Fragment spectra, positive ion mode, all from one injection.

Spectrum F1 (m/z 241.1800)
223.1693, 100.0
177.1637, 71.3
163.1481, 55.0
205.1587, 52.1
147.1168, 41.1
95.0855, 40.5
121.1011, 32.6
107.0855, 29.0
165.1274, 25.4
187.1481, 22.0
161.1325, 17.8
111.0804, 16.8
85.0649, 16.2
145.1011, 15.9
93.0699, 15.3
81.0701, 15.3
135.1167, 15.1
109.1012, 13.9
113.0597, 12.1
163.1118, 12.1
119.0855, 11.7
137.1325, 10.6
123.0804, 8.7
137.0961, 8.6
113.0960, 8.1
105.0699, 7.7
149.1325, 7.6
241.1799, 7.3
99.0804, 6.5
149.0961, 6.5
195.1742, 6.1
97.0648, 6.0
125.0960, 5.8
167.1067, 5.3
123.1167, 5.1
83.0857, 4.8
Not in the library, but it fragments like FA 18:2;O offset by -56.0626 = -C4H8. (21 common, 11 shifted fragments) Likely C14H24O3, observed as [M+H]+. Probably C4H8 fewer (shorter chain); the site is not known. The formula is firmer than the structure. tR 8.6 min.
Peak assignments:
81.0701: C6H9+ loss of C8H16O3
83.0857: C6H11+ loss of C8H14O3
93.0699: C7H9+ loss of C7H16O3
95.0855: C7H11+ loss of C7H14O3
97.0648: C6H9O+ loss of C8H16O2
99.0804: C6H11O+ loss of C8H14O2
105.0699: C8H9+ loss of C6H16O3
107.0855: C8H11+ loss of C6H14O3
109.1012: C8H13+ loss of C6H12O3
111.0804: C7H11O+ loss of C7H14O2
119.0855: C9H11+ loss of C5H14O3
123.1167: C9H15+ loss of C5H10O3
125.0960: C8H13O+ loss of C6H12O2
135.1167: C10H15+ loss of C4H10O3
137.1325: C10H17+ loss of C4H8O3
145.1011: C11H13+ loss of C3H12O3
147.1168: C11H15+ loss of C3H10O3
149.1325: C11H17+ loss of C3H8O3
161.1325: C12H17+ loss of C2H8O3
163.1118: C11H15O+ loss of C3H10O2
163.1481: C12H19+ loss of C2H6O3
165.1274: C11H17O+ loss of C3H8O2
167.1067: C10H15O2+ loss of C4H10O
177.1637: C13H21+ loss of CH2O2 + H2O
187.1481: C14H19+ loss of 3 H2O
195.1742: C13H23O+ loss of CH2O2
205.1587: C14H21O+ loss of 2 H2O
223.1693: C14H23O2+ loss of H2O
241.1799: C14H25O3+ precursor

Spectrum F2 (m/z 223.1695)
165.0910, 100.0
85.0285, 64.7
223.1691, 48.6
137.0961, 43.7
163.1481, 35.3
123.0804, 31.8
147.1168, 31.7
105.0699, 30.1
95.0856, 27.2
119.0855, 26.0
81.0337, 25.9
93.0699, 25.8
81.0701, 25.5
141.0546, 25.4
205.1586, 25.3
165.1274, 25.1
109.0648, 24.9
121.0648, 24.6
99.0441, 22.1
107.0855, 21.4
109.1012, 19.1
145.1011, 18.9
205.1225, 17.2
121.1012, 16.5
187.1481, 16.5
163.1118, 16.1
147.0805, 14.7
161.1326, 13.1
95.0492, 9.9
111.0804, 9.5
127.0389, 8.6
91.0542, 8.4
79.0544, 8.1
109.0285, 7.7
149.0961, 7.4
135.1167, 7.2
The ion is C14H23O2+. tR 8.6 min.
Peak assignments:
79.0544: C6H7+ loss of C8H16O2
81.0337: C5H5O+ loss of C9H18O
81.0701: C6H9+ loss of C8H14O2
85.0285: C4H5O2+ loss of C10H18
91.0542: C7H7+ loss of C7H16O2
93.0699: C7H9+ loss of C7H14O2
95.0492: C6H7O+ loss of C8H16O
95.0856: C7H11+ loss of C7H12O2
99.0441: C5H7O2+ loss of C9H16
105.0699: C8H9+ loss of C6H14O2
107.0855: C8H11+ loss of C6H12O2
109.0285: C6H5O2+ loss of C8H18
109.0648: C7H9O+ loss of C7H14O
109.1012: C8H13+ loss of C6H10O2
111.0804: C7H11O+ loss of C7H12O
119.0855: C9H11+ loss of C5H12O2
121.0648: C8H9O+ loss of C6H14O
135.1167: C10H15+ loss of C4H8O2
137.0961: C9H13O+ loss of C5H10O
145.1011: C11H13+ loss of C3H10O2
147.1168: C11H15+ loss of C3H8O2
149.0961: C10H13O+ loss of C4H10O
161.1326: C12H17+ loss of C2H6O2
163.1118: C11H15O+ loss of C3H8O
163.1481: C12H19+ loss of C2H4O2
165.0910: C10H13O2+ loss of C4H10
165.1274: C11H17O+ loss of C3H6O
187.1481: C14H19+ loss of 2 H2O
205.1586: C14H21O+ loss of H2O
223.1691: C14H23O2+ precursor

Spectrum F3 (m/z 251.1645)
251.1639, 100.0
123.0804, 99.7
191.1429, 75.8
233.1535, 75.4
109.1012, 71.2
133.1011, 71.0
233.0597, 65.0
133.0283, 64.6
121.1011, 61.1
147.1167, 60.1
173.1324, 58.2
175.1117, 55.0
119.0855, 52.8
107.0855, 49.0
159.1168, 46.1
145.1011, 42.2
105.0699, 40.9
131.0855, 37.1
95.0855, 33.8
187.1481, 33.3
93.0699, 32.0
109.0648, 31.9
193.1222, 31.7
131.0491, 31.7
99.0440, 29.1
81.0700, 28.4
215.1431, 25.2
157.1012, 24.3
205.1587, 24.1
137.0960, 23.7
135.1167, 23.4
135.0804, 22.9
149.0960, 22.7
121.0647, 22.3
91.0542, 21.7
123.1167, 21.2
Likely formula C15H22O3 ([M+H]+, ion C15H23O3+). tR 8.6 min.
Peak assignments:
81.0700: C6H9+ loss of C9H14O3
91.0542: C7H7+ loss of C8H16O3
93.0699: C7H9+ loss of C8H14O3
95.0855: C7H11+ loss of C8H12O3
99.0440: C5H7O2+ loss of C10H16O
105.0699: C8H9+ loss of C7H14O3
107.0855: C8H11+ loss of C7H12O3
109.0648: C7H9O+ loss of C8H14O2
109.1012: C8H13+ loss of C7H10O3
119.0855: C9H11+ loss of C6H12O3
121.0647: C8H9O+ loss of C7H14O2
123.1167: C9H15+ loss of C6H8O3
131.0491: C9H7O+ loss of C6H16O2
131.0855: C10H11+ loss of C5H12O3
133.0283: C8H5O2+ loss of C7H18O
135.0804: C9H11O+ loss of C6H12O2
135.1167: C10H15+ loss of C5H8O3
137.0960: C9H13O+ loss of C6H10O2
145.1011: C11H13+ loss of C4H10O3
147.1167: C11H15+ loss of C4H8O3
149.0960: C10H13O+ loss of C5H10O2
157.1012: C12H13+ loss of C3H10O3
159.1168: C12H15+ loss of C3H8O3
173.1324: C13H17+ loss of C2H6O3
175.1117: C12H15O+ loss of C3H8O2
187.1481: C14H19+ loss of CH2O2 + H2O
191.1429: C13H19O+ loss of C2H4O2
193.1222: C12H17O2+ loss of C3H6O
205.1587: C14H21O+ loss of CH2O2
215.1431: C15H19O+ loss of 2 H2O
233.1535: C15H21O2+ loss of H2O
251.1639: C15H23O3+ precursor

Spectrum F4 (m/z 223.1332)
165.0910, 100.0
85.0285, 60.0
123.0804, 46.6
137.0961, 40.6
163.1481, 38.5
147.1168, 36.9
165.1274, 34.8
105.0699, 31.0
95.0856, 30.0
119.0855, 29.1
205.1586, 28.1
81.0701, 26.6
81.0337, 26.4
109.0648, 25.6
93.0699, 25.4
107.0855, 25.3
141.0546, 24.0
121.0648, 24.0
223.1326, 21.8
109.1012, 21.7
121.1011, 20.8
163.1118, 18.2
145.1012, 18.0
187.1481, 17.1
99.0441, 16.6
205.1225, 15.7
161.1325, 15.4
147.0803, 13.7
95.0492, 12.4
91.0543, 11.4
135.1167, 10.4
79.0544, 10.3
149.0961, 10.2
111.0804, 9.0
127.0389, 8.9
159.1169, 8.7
The ion is C13H19O3+. tR 8.6 min.
Peak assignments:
79.0544: C6H7+ loss of C7H12O3
81.0337: C5H5O+ loss of C8H14O2
81.0701: C6H9+ loss of C7H10O3
85.0285: C4H5O2+ loss of C9H14O
91.0543: C7H7+ loss of C6H12O3
93.0699: C7H9+ loss of C6H10O3
95.0492: C6H7O+ loss of C7H12O2
95.0856: C7H11+ loss of C6H8O3
99.0441: C5H7O2+ loss of C8H12O
105.0699: C8H9+ loss of C5H10O3
107.0855: C8H11+ loss of C5H8O3
109.0648: C7H9O+ loss of C6H10O2
109.1012: C8H13+ loss of C5H6O3
111.0804: C7H11O+ loss of C6H8O2
119.0855: C9H11+ loss of C4H8O3
121.0648: C8H9O+ loss of C5H10O2
127.0389: C6H7O3+ loss of C7H12
135.1167: C10H15+ loss of C3H4O3
137.0961: C9H13O+ loss of C4H6O2
141.0546: C7H9O3+ loss of C6H10
145.1012: C11H13+ loss of C2H6O3
147.0803: C10H11O+ loss of C3H8O2
147.1168: C11H15+ loss of C2H4O3
149.0961: C10H13O+ loss of C3H6O2
159.1169: C12H15+ loss of CH2O2 + H2O
161.1325: C12H17+ loss of CH2O3
163.1118: C11H15O+ loss of C2H4O2
165.0910: C10H13O2+ loss of C3H6O
165.1274: C11H17O+ loss of C2H2O2
205.1225: C13H17O2+ loss of H2O
223.1326: C13H19O3+ precursor

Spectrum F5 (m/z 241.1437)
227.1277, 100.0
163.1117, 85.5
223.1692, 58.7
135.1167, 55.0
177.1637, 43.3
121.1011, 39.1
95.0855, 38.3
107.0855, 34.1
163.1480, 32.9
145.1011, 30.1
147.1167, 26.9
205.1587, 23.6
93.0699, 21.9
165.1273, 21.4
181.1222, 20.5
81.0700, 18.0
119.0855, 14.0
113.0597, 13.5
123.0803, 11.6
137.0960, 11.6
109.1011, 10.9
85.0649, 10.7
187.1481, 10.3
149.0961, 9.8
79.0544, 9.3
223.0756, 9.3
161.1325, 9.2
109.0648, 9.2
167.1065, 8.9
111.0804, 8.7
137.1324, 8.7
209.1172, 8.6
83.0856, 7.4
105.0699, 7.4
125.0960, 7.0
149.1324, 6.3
Likely formula C13H20O4 ([M+H]+, ion C13H21O4+). tR 8.6 min.
Peak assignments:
79.0544: C6H7+ loss of C7H14O4
81.0700: C6H9+ loss of C7H12O4
83.0856: C6H11+ loss of C7H10O4
85.0649: C5H9O+ loss of C8H12O3
93.0699: C7H9+ loss of C6H12O4
95.0855: C7H11+ loss of C6H10O4
105.0699: C8H9+ loss of C5H12O4
107.0855: C8H11+ loss of C5H10O4
109.0648: C7H9O+ loss of C6H12O3
109.1011: C8H13+ loss of C5H8O4
111.0804: C7H11O+ loss of C6H10O3
113.0597: C6H9O2+ loss of C7H12O2
119.0855: C9H11+ loss of C4H10O4
125.0960: C8H13O+ loss of C5H8O3
135.1167: C10H15+ loss of C3H6O4
137.0960: C9H13O+ loss of C4H8O3
137.1324: C10H17+ loss of C3H4O4
145.1011: C11H13+ loss of C2H8O4
147.1167: C11H15+ loss of C2H6O4
149.0961: C10H13O+ loss of C3H8O3
149.1324: C11H17+ loss of C2H4O4
161.1325: C12H17+ loss of CH4O4
163.1117: C11H15O+ loss of C2H6O3
163.1480: C12H19+ loss of CH2O4
165.1273: C11H17O+ loss of C2H4O3
167.1065: C10H15O2+ loss of C3H6O2
181.1222: C11H17O2+ loss of C2H4O2
209.1172: C12H17O3+ loss of CH4O
227.1277: C12H19O4+ loss of CH2

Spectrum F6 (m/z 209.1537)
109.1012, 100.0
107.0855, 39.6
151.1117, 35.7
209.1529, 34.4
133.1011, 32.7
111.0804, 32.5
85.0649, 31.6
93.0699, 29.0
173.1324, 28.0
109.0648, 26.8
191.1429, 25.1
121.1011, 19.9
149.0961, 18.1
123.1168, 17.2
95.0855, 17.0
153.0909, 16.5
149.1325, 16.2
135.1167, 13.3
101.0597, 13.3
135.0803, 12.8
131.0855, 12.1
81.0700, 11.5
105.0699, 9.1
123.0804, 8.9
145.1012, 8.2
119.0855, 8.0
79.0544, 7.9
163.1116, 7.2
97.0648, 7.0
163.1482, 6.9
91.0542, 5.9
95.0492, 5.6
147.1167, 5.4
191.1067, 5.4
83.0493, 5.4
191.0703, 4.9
The ion is C13H21O2+. tR 8.7 min.
Peak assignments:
79.0544: C6H7+ loss of C7H14O2
81.0700: C6H9+ loss of C7H12O2
83.0493: C5H7O+ loss of C8H14O
85.0649: C5H9O+ loss of C8H12O
91.0542: C7H7+ loss of C6H14O2
93.0699: C7H9+ loss of C6H12O2
95.0492: C6H7O+ loss of C7H14O
95.0855: C7H11+ loss of C6H10O2
97.0648: C6H9O+ loss of C7H12O
101.0597: C5H9O2+ loss of C8H12
105.0699: C8H9+ loss of C5H12O2
107.0855: C8H11+ loss of C5H10O2
109.0648: C7H9O+ loss of C6H12O
109.1012: C8H13+ loss of C5H8O2
111.0804: C7H11O+ loss of C6H10O
119.0855: C9H11+ loss of C4H10O2
123.1168: C9H15+ loss of C4H6O2
131.0855: C10H11+ loss of C3H10O2
135.0803: C9H11O+ loss of C4H10O
135.1167: C10H15+ loss of C3H6O2
145.1012: C11H13+ loss of C2H8O2
147.1167: C11H15+ loss of C2H6O2
149.0961: C10H13O+ loss of C3H8O
149.1325: C11H17+ loss of C2H4O2
151.1117: C10H15O+ loss of C3H6O
153.0909: C9H13O2+ loss of C4H8
163.1116: C11H15O+ loss of C2H6O
163.1482: C12H19+ loss of CH2O2
173.1324: C13H17+ loss of 2 H2O
191.1429: C13H19O+ loss of H2O
209.1529: C13H21O2+ precursor

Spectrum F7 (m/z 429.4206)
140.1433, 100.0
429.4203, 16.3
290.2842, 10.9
Likely formula C29H52N2 ([M+H]+, ion C29H53N2+). tR 8.7 min.
Peak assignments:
140.1433: C9H18N+
290.2842: C20H36N+ loss of C9H17N
429.4203: C29H53N2+ precursor
Possible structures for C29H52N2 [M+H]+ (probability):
CC(C)=CCNCCCCN(CC=C(C)C)CC1C(C)=CCC2C(C)(C)CCCC12C 0.43
not listed 0.57

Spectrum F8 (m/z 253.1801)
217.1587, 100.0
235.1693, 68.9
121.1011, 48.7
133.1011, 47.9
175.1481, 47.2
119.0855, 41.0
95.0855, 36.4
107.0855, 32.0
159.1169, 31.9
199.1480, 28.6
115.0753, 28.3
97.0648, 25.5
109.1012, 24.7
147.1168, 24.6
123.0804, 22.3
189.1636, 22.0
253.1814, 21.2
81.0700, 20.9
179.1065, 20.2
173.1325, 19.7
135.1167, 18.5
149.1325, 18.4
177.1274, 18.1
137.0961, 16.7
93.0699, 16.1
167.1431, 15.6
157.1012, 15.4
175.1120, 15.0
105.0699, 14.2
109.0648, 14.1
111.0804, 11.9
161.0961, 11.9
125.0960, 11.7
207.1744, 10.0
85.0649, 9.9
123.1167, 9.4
The ion is C15H25O3+. tR 8.7 min.
Peak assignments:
81.0700: C6H9+ loss of C9H16O3
85.0649: C5H9O+ loss of C10H16O2
93.0699: C7H9+ loss of C8H16O3
95.0855: C7H11+ loss of C8H14O3
97.0648: C6H9O+ loss of C9H16O2
105.0699: C8H9+ loss of C7H16O3
107.0855: C8H11+ loss of C7H14O3
109.0648: C7H9O+ loss of C8H16O2
109.1012: C8H13+ loss of C7H12O3
111.0804: C7H11O+ loss of C8H14O2
115.0753: C6H11O2+ loss of C9H14O
119.0855: C9H11+ loss of C6H14O3
123.1167: C9H15+ loss of C6H10O3
125.0960: C8H13O+ loss of C7H12O2
135.1167: C10H15+ loss of C5H10O3
137.0961: C9H13O+ loss of C6H12O2
147.1168: C11H15+ loss of C4H10O3
149.1325: C11H17+ loss of C4H8O3
157.1012: C12H13+ loss of C3H12O3
159.1169: C12H15+ loss of C3H10O3
167.1431: C11H19O+ loss of C4H6O2
173.1325: C13H17+ loss of C2H8O3
175.1120: C12H15O+ loss of C3H10O2
175.1481: C13H19+ loss of C2H6O3
177.1274: C12H17O+ loss of C3H8O2
179.1065: C11H15O2+ loss of C4H10O
189.1636: C14H21+ loss of CH2O2 + H2O
199.1480: C15H19+ loss of 3 H2O
207.1744: C14H23O+ loss of CH2O2
217.1587: C15H21O+ loss of 2 H2O
235.1693: C15H23O2+ loss of H2O
253.1814: C15H25O3+ precursor

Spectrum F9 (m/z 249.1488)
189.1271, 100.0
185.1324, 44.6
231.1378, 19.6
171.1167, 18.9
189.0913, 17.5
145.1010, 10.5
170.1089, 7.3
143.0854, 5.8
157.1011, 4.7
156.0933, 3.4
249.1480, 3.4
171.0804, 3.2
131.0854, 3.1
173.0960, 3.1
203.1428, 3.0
The ion is C15H21O3+. tR 8.7 min.
Peak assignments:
143.0854: C11H11+ loss of C4H10O3
145.1010: C11H13+ loss of C4H8O3
157.1011: C12H13+ loss of C3H8O3
171.1167: C13H15+ loss of C2H6O3
185.1324: C14H17+ loss of CH2O2 + H2O
189.0913: C12H13O2+ loss of C3H8O
189.1271: C13H17O+ loss of C2H4O2
231.1378: C15H19O2+ loss of H2O
249.1480: C15H21O3+ precursor

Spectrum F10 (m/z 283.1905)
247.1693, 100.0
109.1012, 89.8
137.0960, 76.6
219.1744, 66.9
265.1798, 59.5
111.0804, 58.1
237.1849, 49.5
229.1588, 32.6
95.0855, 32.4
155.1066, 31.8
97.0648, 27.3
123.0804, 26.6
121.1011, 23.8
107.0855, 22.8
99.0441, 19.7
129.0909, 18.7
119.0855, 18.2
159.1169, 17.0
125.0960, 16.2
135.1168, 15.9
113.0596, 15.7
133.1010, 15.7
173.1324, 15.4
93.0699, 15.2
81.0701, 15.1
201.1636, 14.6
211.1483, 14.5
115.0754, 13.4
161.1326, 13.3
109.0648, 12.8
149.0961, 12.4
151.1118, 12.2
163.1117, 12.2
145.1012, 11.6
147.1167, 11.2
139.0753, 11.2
The ion is C16H27O4+. tR 8.8 min.
Peak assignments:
81.0701: C6H9+
93.0699: C7H9+ loss of C9H18O4
95.0855: C7H11+ loss of C9H16O4
97.0648: C6H9O+ loss of C10H18O3
99.0441: C5H7O2+ loss of C11H20O2
107.0855: C8H11+ loss of C8H16O4
109.0648: C7H9O+ loss of C9H18O3
109.1012: C8H13+ loss of C8H14O4
111.0804: C7H11O+ loss of C9H16O3
113.0596: C6H9O2+ loss of C10H18O2
115.0754: C6H11O2+ loss of C10H16O2
119.0855: C9H11+ loss of C7H16O4
125.0960: C8H13O+ loss of C8H14O3
129.0909: C7H13O2+ loss of C9H14O2
135.1168: C10H15+ loss of C6H12O4
137.0960: C9H13O+ loss of C7H14O3
139.0753: C8H11O2+ loss of C8H16O2
145.1012: C11H13+ loss of C5H14O4
147.1167: C11H15+ loss of C5H12O4
149.0961: C10H13O+ loss of C6H14O3
151.1118: C10H15O+ loss of C6H12O3
155.1066: C9H15O2+ loss of C7H12O2
161.1326: C12H17+ loss of C4H10O4
163.1117: C11H15O+ loss of C5H12O3
173.1324: C13H17+ loss of C3H10O4
201.1636: C15H21+ loss of CH6O4
211.1483: C16H19+ loss of H8O4
219.1744: C15H23O+ loss of CH2O2 + H2O
229.1588: C16H21O+ loss of 3 H2O
237.1849: C15H25O2+ loss of CH2O2
247.1693: C16H23O2+ loss of 2 H2O
265.1798: C16H25O3+ loss of H2O

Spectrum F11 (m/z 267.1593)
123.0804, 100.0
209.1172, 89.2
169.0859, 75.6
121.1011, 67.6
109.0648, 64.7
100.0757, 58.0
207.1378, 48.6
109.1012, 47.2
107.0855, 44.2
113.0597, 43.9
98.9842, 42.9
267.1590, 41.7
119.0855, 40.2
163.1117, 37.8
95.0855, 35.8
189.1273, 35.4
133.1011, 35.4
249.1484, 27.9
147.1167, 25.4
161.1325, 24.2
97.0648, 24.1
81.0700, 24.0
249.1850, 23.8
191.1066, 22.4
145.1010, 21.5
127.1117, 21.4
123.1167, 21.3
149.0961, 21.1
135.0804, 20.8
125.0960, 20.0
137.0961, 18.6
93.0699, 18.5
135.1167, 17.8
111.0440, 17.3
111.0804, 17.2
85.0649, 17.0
The ion is C15H23O4+. tR 8.8 min.
Peak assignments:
81.0700: C6H9+ loss of C9H14O4
85.0649: C5H9O+ loss of C10H14O3
93.0699: C7H9+ loss of C8H14O4
95.0855: C7H11+ loss of C8H12O4
97.0648: C6H9O+ loss of C9H14O3
107.0855: C8H11+ loss of C7H12O4
109.0648: C7H9O+ loss of C8H14O3
109.1012: C8H13+ loss of C7H10O4
111.0440: C6H7O2+ loss of C9H16O2
111.0804: C7H11O+ loss of C8H12O3
113.0597: C6H9O2+ loss of C9H14O2
119.0855: C9H11+ loss of C6H12O4
123.1167: C9H15+ loss of C6H8O4
125.0960: C8H13O+ loss of C7H10O3
127.1117: C8H15O+ loss of C7H8O3
135.0804: C9H11O+ loss of C6H12O3
135.1167: C10H15+ loss of C5H8O4
137.0961: C9H13O+ loss of C6H10O3
145.1010: C11H13+ loss of C4H10O4
147.1167: C11H15+ loss of C4H8O4
149.0961: C10H13O+ loss of C5H10O3
161.1325: C12H17+ loss of C3H6O4
163.1117: C11H15O+ loss of C4H8O3
169.0859: C9H13O3+ loss of C6H10O
189.1273: C13H17O+ loss of C2H6O3
191.1066: C12H15O2+ loss of C3H8O2
207.1378: C13H19O2+ loss of C2H4O2
209.1172: C12H17O3+ loss of C3H6O
249.1484: C15H21O3+ loss of H2O
267.1590: C15H23O4+ precursor

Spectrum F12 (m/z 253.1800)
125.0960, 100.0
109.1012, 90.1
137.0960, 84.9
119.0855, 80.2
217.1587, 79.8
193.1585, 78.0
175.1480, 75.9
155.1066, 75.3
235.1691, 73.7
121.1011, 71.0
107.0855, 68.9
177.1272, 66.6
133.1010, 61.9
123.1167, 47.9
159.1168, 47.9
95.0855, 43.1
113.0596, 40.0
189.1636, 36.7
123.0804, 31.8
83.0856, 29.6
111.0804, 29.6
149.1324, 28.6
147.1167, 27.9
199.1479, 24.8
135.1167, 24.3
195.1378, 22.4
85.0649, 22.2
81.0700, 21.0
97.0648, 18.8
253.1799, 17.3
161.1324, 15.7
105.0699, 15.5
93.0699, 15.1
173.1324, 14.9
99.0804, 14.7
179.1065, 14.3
The ion is C15H25O3+. tR 8.8 min.
Peak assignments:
81.0700: C6H9+ loss of C9H16O3
83.0856: C6H11+ loss of C9H14O3
85.0649: C5H9O+ loss of C10H16O2
93.0699: C7H9+ loss of C8H16O3
95.0855: C7H11+ loss of C8H14O3
97.0648: C6H9O+ loss of C9H16O2
99.0804: C6H11O+ loss of C9H14O2
105.0699: C8H9+ loss of C7H16O3
107.0855: C8H11+ loss of C7H14O3
109.1012: C8H13+ loss of C7H12O3
111.0804: C7H11O+ loss of C8H14O2
113.0596: C6H9O2+ loss of C9H16O
119.0855: C9H11+ loss of C6H14O3
123.1167: C9H15+ loss of C6H10O3
125.0960: C8H13O+ loss of C7H12O2
135.1167: C10H15+ loss of C5H10O3
137.0960: C9H13O+ loss of C6H12O2
147.1167: C11H15+ loss of C4H10O3
149.1324: C11H17+ loss of C4H8O3
155.1066: C9H15O2+ loss of C6H10O
159.1168: C12H15+ loss of C3H10O3
161.1324: C12H17+ loss of C3H8O3
173.1324: C13H17+ loss of C2H8O3
175.1480: C13H19+ loss of C2H6O3
177.1272: C12H17O+ loss of C3H8O2
179.1065: C11H15O2+ loss of C4H10O
189.1636: C14H21+ loss of CH2O2 + H2O
193.1585: C13H21O+ loss of C2H4O2
195.1378: C12H19O2+ loss of C3H6O
199.1479: C15H19+ loss of 3 H2O
217.1587: C15H21O+ loss of 2 H2O
235.1691: C15H23O2+ loss of H2O
253.1799: C15H25O3+ precursor

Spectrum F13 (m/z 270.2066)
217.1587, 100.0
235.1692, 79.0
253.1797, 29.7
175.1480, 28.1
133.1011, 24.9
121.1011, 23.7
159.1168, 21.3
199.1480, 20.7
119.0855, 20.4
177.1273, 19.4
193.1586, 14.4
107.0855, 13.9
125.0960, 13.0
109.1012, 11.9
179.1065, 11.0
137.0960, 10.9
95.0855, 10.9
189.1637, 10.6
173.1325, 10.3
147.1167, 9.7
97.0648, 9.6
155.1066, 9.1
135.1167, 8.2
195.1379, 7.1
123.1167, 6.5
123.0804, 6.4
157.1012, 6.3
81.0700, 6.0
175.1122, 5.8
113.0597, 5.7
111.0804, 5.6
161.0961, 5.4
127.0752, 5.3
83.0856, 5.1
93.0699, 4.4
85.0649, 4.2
Likely formula C15H24O3 ([M+NH4]+, ion C15H28NO3+). tR 8.8 min.
Peak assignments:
81.0700: C6H9+ loss of C9H19NO3
83.0856: C6H11+ loss of C9H17NO3
85.0649: C5H9O+ loss of C10H19NO2
93.0699: C7H9+ loss of C8H19NO3
95.0855: C7H11+ loss of C8H17NO3
97.0648: C6H9O+ loss of C9H19NO2
107.0855: C8H11+ loss of C7H17NO3
109.1012: C8H13+ loss of C7H15NO3
111.0804: C7H11O+ loss of C8H17NO2
113.0597: C6H9O2+ loss of C9H19NO
119.0855: C9H11+ loss of C6H17NO3
123.1167: C9H15+ loss of C6H13NO3
125.0960: C8H13O+ loss of C7H15NO2
127.0752: C7H11O2+ loss of C8H17NO
135.1167: C10H15+ loss of C5H13NO3
137.0960: C9H13O+ loss of C6H15NO2
147.1167: C11H15+ loss of C4H13NO3
155.1066: C9H15O2+ loss of C6H13NO
157.1012: C12H13+ loss of C3H15NO3
159.1168: C12H15+ loss of C3H13NO3
173.1325: C13H17+ loss of C2H11NO3
175.1122: C12H15O+ loss of C3H13NO2
175.1480: C13H19+ loss of C2H9NO3
177.1273: C12H17O+ loss of C3H11NO2
189.1637: C14H21+ loss of CH7NO3
193.1586: C13H21O+ loss of C2H7NO2
195.1379: C12H19O2+ loss of C3H9NO
199.1480: C15H19+ loss of H9NO3
217.1587: C15H21O+ loss of 2 H2O + NH3
235.1692: C15H23O2+ loss of H2O + NH3
253.1797: C15H25O3+ loss of NH3

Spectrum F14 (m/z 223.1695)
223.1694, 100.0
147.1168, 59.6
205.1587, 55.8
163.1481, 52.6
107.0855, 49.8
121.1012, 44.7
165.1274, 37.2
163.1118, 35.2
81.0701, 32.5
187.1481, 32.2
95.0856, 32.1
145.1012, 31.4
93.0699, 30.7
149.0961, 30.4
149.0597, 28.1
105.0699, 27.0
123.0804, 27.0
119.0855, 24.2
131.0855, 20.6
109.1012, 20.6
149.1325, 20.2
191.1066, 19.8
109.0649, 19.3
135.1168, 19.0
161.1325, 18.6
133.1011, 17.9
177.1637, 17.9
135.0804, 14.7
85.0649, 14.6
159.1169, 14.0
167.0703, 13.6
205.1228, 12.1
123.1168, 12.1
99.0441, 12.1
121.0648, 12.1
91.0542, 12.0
The ion is C14H23O2+. tR 8.8 min.
Peak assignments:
81.0701: C6H9+ loss of C8H14O2
85.0649: C5H9O+ loss of C9H14O
91.0542: C7H7+ loss of C7H16O2
93.0699: C7H9+ loss of C7H14O2
95.0856: C7H11+ loss of C7H12O2
99.0441: C5H7O2+ loss of C9H16
105.0699: C8H9+ loss of C6H14O2
107.0855: C8H11+ loss of C6H12O2
109.0649: C7H9O+ loss of C7H14O
109.1012: C8H13+ loss of C6H10O2
119.0855: C9H11+ loss of C5H12O2
121.0648: C8H9O+ loss of C6H14O
123.1168: C9H15+ loss of C5H8O2
135.0804: C9H11O+ loss of C5H12O
135.1168: C10H15+ loss of C4H8O2
145.1012: C11H13+ loss of C3H10O2
147.1168: C11H15+ loss of C3H8O2
149.0961: C10H13O+ loss of C4H10O
149.1325: C11H17+ loss of C3H6O2
159.1169: C12H15+ loss of C2H8O2
161.1325: C12H17+ loss of C2H6O2
163.1118: C11H15O+ loss of C3H8O
163.1481: C12H19+ loss of C2H4O2
165.1274: C11H17O+ loss of C3H6O
177.1637: C13H21+ loss of CH2O2
187.1481: C14H19+ loss of 2 H2O
205.1587: C14H21O+ loss of H2O
223.1694: C14H23O2+ precursor

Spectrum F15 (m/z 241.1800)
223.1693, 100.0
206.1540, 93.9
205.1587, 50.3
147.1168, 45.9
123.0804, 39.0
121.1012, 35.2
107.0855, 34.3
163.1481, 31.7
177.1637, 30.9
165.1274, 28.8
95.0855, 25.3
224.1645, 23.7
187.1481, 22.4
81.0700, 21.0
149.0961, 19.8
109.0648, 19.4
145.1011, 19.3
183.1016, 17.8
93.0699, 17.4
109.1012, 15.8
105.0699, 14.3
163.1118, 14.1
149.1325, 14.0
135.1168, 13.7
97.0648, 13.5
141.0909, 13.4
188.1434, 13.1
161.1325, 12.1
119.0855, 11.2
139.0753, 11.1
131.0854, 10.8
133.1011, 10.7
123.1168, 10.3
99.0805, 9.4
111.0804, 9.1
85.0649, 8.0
Likely formula C14H24O3 ([M+H]+, ion C14H25O3+). tR 8.8 min.
Peak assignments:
81.0700: C6H9+ loss of C8H16O3
85.0649: C5H9O+ loss of C9H16O2
93.0699: C7H9+ loss of C7H16O3
95.0855: C7H11+ loss of C7H14O3
97.0648: C6H9O+ loss of C8H16O2
99.0805: C6H11O+ loss of C8H14O2
105.0699: C8H9+ loss of C6H16O3
107.0855: C8H11+ loss of C6H14O3
109.0648: C7H9O+ loss of C7H16O2
109.1012: C8H13+ loss of C6H12O3
111.0804: C7H11O+ loss of C7H14O2
119.0855: C9H11+ loss of C5H14O3
123.1168: C9H15+ loss of C5H10O3
131.0854: C10H11+ loss of C4H14O3
135.1168: C10H15+ loss of C4H10O3
139.0753: C8H11O2+ loss of C6H14O
141.0909: C8H13O2+ loss of C6H12O
145.1011: C11H13+ loss of C3H12O3
147.1168: C11H15+ loss of C3H10O3
149.1325: C11H17+ loss of C3H8O3
161.1325: C12H17+ loss of C2H8O3
163.1118: C11H15O+ loss of C3H10O2
163.1481: C12H19+ loss of C2H6O3
165.1274: C11H17O+ loss of C3H8O2
177.1637: C13H21+ loss of CH2O2 + H2O
183.1016: C10H15O3+ loss of C4H10
187.1481: C14H19+ loss of 3 H2O
205.1587: C14H21O+ loss of 2 H2O
223.1693: C14H23O2+ loss of H2O

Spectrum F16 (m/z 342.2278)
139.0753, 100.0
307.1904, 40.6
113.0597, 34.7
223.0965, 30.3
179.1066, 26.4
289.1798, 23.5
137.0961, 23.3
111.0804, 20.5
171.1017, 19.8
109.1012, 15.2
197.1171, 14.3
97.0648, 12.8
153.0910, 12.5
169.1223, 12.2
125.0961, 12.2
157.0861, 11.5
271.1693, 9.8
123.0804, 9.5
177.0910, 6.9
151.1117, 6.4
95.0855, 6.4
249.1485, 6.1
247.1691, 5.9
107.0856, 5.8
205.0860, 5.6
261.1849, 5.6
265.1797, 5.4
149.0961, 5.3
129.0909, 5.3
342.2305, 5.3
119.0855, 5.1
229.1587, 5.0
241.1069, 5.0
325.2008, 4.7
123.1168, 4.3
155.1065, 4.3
The ion is C18H32NO5+. tR 8.9 min.
Peak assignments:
95.0855: C7H11+
97.0648: C6H9O+
107.0856: C8H11+
109.1012: C8H13+
111.0804: C7H11O+
113.0597: C6H9O2+
119.0855: C9H11+
123.1168: C9H15+
125.0961: C8H13O+
129.0909: C7H13O2+
137.0961: C9H13O+
139.0753: C8H11O2+
149.0961: C10H13O+ loss of C8H19NO4
151.1117: C10H15O+ loss of C8H17NO4
153.0910: C9H13O2+ loss of C9H19NO3
155.1065: C9H15O2+ loss of C9H17NO3
157.0861: C8H13O3+ loss of C10H19NO2
169.1223: C10H17O2+ loss of C8H15NO3
171.1017: C9H15O3+ loss of C9H17NO2
177.0910: C11H13O2+ loss of C7H19NO3
179.1066: C11H15O2+ loss of C7H17NO3
197.1171: C11H17O3+ loss of C7H15NO2
229.1587: C16H21O+ loss of C2H11NO4
241.1069: C12H17O5+ loss of C6H15N
247.1691: C16H23O2+ loss of C2H9NO3
249.1485: C15H21O3+ loss of C3H11NO2
261.1849: C17H25O2+ loss of CH7NO3
265.1797: C16H25O3+ loss of C2H7NO2
271.1693: C18H23O2+ loss of H9NO3
289.1798: C18H25O3+ loss of 2 H2O + NH3
307.1904: C18H27O4+ loss of H2O + NH3
325.2008: C18H29O5+ loss of NH3
342.2305: C18H32NO5+ precursor

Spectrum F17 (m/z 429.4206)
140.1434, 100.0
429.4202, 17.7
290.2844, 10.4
The ion is C29H53N2+. tR 8.9 min.
Peak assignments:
140.1434: C9H18N+
290.2844: C20H36N+ loss of C9H17N
429.4202: C29H53N2+ precursor

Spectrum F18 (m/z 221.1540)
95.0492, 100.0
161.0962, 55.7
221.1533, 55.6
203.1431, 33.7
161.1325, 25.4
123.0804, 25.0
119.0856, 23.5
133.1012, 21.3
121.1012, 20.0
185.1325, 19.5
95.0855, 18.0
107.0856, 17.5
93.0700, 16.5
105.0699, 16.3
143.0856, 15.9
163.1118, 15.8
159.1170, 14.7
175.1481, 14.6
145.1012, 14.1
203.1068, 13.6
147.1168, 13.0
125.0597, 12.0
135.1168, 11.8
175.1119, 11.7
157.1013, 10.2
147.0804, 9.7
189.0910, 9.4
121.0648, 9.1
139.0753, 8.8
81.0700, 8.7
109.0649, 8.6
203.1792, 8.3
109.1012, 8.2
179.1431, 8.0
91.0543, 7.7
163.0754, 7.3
The ion is C14H21O2+. tR 8.9 min.
Peak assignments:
81.0700: C6H9+ loss of C8H12O2
91.0543: C7H7+ loss of C7H14O2
93.0700: C7H9+ loss of C7H12O2
95.0492: C6H7O+ loss of C8H14O
95.0855: C7H11+ loss of C7H10O2
105.0699: C8H9+ loss of C6H12O2
107.0856: C8H11+ loss of C6H10O2
109.0649: C7H9O+ loss of C7H12O
109.1012: C8H13+ loss of C6H8O2
119.0856: C9H11+ loss of C5H10O2
121.0648: C8H9O+ loss of C6H12O
125.0597: C7H9O2+ loss of C7H12
135.1168: C10H15+ loss of C4H6O2
139.0753: C8H11O2+ loss of C6H10
143.0856: C11H11+ loss of C3H10O2
145.1012: C11H13+ loss of C3H8O2
147.0804: C10H11O+ loss of C4H10O
147.1168: C11H15+ loss of C3H6O2
157.1013: C12H13+ loss of C2H8O2
159.1170: C12H15+ loss of C2H6O2
161.0962: C11H13O+ loss of C3H8O
161.1325: C12H17+ loss of C2H4O2
163.0754: C10H11O2+ loss of C4H10
163.1118: C11H15O+ loss of C3H6O
175.1119: C12H15O+ loss of C2H6O
175.1481: C13H19+ loss of CH2O2
179.1431: C12H19O+ loss of C2H2O
185.1325: C14H17+ loss of 2 H2O
203.1431: C14H19O+ loss of H2O
221.1533: C14H21O2+ precursor

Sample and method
Source given for the study: environmental samples
Instrument: Q Exactive
Preparation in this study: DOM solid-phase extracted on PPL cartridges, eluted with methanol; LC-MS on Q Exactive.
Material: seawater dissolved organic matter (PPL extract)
Extract: PPL solid-phase extraction, methanol
Setting: water depth 18 m
Study: DOM - Patagonia Fjord
